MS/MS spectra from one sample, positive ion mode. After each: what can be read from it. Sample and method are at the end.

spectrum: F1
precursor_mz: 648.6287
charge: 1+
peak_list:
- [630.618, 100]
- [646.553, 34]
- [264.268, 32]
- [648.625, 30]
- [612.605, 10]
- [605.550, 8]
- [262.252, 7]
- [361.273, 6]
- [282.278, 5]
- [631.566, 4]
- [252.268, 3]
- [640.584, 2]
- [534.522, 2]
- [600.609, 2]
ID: Head-group and chain ions give ceramide: Cer 18:1;O2/24:1, C42H81NO3, [M+H]+. Double-bond positions are not determined. RT 8.5 min.
Annotated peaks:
m/z 262.252 C18H32N+
m/z 264.268 C18H34N+
m/z 282.278 C18H36NO+
m/z 630.618 C42H80NO2+ (H2O lost)
m/z 648.625 precursor

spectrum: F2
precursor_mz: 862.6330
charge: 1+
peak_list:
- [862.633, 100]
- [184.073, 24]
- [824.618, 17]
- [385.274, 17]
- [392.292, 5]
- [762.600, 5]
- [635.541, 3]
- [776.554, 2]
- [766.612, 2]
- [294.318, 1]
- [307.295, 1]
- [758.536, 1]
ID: Fragments are those of a phosphatidylcholine. Mass fits PC 42:6, C50H88NO8P, as [M+H]+. RT 7.1 min.
Annotated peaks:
m/z 184.073 C5H15NO4P+
m/z 392.292 C20H43NO4P+
m/z 766.612 C45H85NO6P+ (C5H4O2 lost)
m/z 824.618 C47H87NO8P+ (C3H2 lost)
m/z 862.633 precursor

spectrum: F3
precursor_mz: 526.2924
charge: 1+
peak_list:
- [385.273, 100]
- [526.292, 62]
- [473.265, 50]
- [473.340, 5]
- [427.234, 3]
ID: [M+H]+ of LPE 22:6, C27H44NO7P (rule-based lipid annotation). The chain is known only by its carbons and double bonds. RT 1.1 min.
Annotated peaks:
m/z 385.273 C25H37O3+ (C2H8NO4P lost)
m/z 473.265 C24H42O7P+ (C3H3N lost)
m/z 526.292 precursor

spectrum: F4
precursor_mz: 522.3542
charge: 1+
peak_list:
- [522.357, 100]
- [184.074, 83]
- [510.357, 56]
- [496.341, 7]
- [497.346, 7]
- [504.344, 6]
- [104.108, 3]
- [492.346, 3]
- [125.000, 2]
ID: Fragments are those of a lysophosphatidylcholine. Mass fits LPC 18:1, C26H52NO7P, as [M+H]+. RT 1.7 min.
Annotated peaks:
m/z 184.074 C5H15NO4P+
m/z 496.341 C24H51NO7P+ (C2H2 lost)
m/z 504.344 C26H51NO6P+ (H2O lost)
m/z 522.357 precursor

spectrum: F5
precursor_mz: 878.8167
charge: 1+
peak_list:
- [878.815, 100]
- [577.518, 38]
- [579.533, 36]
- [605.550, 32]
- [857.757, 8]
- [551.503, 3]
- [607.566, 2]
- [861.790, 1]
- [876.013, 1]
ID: Level 3: TG 52:1 | C55H104O6 | [M+NH4]+. Sum composition; the individual chains are not resolved. RT 10.8 min.
Annotated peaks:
m/z 551.503 C35H67O4+
m/z 577.518 C37H69O4+
m/z 579.533 C37H71O4+
m/z 605.550 C39H73O4+
m/z 607.566 C39H75O4+
m/z 878.815 precursor

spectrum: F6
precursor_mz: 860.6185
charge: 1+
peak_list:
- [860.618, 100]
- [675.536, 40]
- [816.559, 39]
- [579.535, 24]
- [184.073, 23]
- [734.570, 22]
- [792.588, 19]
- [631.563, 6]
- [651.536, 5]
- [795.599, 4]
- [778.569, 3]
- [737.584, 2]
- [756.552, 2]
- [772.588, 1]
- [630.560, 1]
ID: phosphatidylcholine; PC 42:7; C50H86NO8P; [M+H]+. Only the total of carbons and double bonds is known. RT 6.5 min.
Annotated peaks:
m/z 184.073 C5H15NO4P+
m/z 579.535 C37H71O4+
m/z 631.563 C41H75O4+
m/z 737.584 C44H82O6P+ (C6H5NO2 lost)
m/z 792.588 C46H83NO7P+ (C4H4O lost)
m/z 816.559 C47H79NO8P+ (C3H8 lost)
m/z 860.618 precursor

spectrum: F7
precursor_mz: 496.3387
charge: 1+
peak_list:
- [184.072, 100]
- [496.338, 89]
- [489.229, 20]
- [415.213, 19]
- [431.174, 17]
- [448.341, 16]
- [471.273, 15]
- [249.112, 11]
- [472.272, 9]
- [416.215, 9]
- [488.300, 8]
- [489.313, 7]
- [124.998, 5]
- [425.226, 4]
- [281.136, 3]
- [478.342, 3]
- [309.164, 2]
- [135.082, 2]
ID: Composition C24H51NO7P+; not identified further. Likely class: Glycerophospholipids. Confidence 0.99. RT 1.3 min.
Annotated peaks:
m/z 184.072 C9H12O4+•
m/z 249.112 C14H17O4+
m/z 496.338 precursor

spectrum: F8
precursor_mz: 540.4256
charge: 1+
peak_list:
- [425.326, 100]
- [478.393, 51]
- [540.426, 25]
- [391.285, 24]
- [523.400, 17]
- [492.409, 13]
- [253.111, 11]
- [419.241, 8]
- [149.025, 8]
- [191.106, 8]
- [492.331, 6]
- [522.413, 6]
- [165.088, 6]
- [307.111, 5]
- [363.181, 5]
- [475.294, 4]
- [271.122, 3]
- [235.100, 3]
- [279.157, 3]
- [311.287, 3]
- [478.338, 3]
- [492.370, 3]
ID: Composition C31H58NO6+; not identified further. Confidence 0.92. RT 3.4 min.
Annotated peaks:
m/z 191.106 C12H15O2+
m/z 425.326 C25H45O5+ (C6H13NO lost)
m/z 522.413 C31H56NO5+ (H2O lost)
m/z 523.400 C31H55O6+ (NH3 lost)
m/z 540.426 precursor

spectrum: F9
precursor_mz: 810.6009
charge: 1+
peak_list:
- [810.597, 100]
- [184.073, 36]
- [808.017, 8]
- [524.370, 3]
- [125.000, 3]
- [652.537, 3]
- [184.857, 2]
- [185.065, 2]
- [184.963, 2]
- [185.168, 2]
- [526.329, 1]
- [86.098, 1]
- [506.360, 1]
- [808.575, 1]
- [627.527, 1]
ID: phosphatidylcholine; PC 38:4; C46H84NO8P; [M+H]+. Only the total of carbons and double bonds is known. RT 6.8 min.
Annotated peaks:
m/z 125.000 C2H6O4P+
m/z 184.073 C5H15NO4P+
m/z 524.370 C26H55NO7P+
m/z 810.597 precursor

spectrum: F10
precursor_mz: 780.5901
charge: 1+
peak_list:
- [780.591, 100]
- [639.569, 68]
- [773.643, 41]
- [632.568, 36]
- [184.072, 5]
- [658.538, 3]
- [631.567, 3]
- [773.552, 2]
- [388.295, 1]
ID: Composition C45H83NO7P+; not identified further. Confidence 0.94. RT 7.4 min.
Annotated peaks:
m/z 639.569 C43H75O3+ (C2H8NO4P lost)
m/z 780.591 precursor

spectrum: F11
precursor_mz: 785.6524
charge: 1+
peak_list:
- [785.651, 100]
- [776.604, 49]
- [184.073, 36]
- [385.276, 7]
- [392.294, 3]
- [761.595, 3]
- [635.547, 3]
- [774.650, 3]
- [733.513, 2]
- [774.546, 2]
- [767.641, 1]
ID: Fragments are those of a sphingomyelin. Mass fits SM 40:2;O2, C45H89N2O6P, as [M+H]+. Sum composition; the individual chains are not resolved. RT 7.3 min.
Annotated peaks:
m/z 184.073 C5H15NO4P+
m/z 635.547 C35H76N2O5P+ (C10H14O lost)
m/z 785.651 precursor

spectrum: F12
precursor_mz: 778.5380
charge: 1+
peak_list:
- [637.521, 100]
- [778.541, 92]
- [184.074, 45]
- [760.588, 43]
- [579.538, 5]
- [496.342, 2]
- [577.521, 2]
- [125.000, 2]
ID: Composition C44H77NO8P+; not identified further. Confidence 0.97. RT 6.5 min.
Annotated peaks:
m/z 184.074 C5H15NO4P+
m/z 637.521 C42H69O4+ (C2H8NO4P lost)
m/z 778.541 precursor

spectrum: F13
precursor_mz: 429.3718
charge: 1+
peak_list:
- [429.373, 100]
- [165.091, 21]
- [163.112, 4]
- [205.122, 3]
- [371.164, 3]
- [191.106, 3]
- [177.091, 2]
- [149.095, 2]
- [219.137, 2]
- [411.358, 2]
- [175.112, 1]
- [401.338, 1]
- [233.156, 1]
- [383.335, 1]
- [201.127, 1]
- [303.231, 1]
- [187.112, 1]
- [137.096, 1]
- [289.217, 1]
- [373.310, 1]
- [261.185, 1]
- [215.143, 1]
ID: Composition C29H49O2+; not identified further. Confidence 0.99. RT 11.5 min.
Annotated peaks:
m/z 163.112 C11H15O+
m/z 165.091 C10H13O2+
m/z 175.112 C12H15O+
m/z 177.091 C11H13O2+
m/z 191.106 C12H15O2+
m/z 201.127 C14H17O+
m/z 205.122 C13H17O2+
m/z 219.137 C14H19O2+
m/z 429.373 precursor

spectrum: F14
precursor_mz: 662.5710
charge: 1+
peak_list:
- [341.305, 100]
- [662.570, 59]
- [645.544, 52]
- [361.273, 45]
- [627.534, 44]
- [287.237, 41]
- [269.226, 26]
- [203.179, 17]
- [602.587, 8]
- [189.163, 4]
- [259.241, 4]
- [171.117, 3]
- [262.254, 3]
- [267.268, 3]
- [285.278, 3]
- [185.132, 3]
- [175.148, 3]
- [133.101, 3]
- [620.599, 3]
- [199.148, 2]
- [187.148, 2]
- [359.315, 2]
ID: Fragments are those of a diacylglycerol. Mass fits DG 18:0_20:4, C41H72O5, as [M+NH4]+. RT 8.0 min.
Annotated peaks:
m/z 189.163 C14H21+
m/z 203.179 C15H23+
m/z 259.241 C19H31+
m/z 269.226 C20H29+
m/z 287.237 C20H31O+
m/z 341.305 C21H41O3+
m/z 361.273 C23H37O3+
m/z 627.534 C41H71O4+ (H2O + NH3 lost)
m/z 645.544 C41H73O5+ (NH3 lost)
m/z 662.570 precursor

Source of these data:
Organism or sample type: Mus musculus
Genotype: Abca1/Abcg1 double knockout, cone specific
Time: 1 year old
Material: retinal tissue
Study: Metabolomics Workbench ST000682 - GNPS - Retinal tissue knockout to study efflux of cholesterol (AGCA1/G1 double KO - TY and LysM cre) - part II
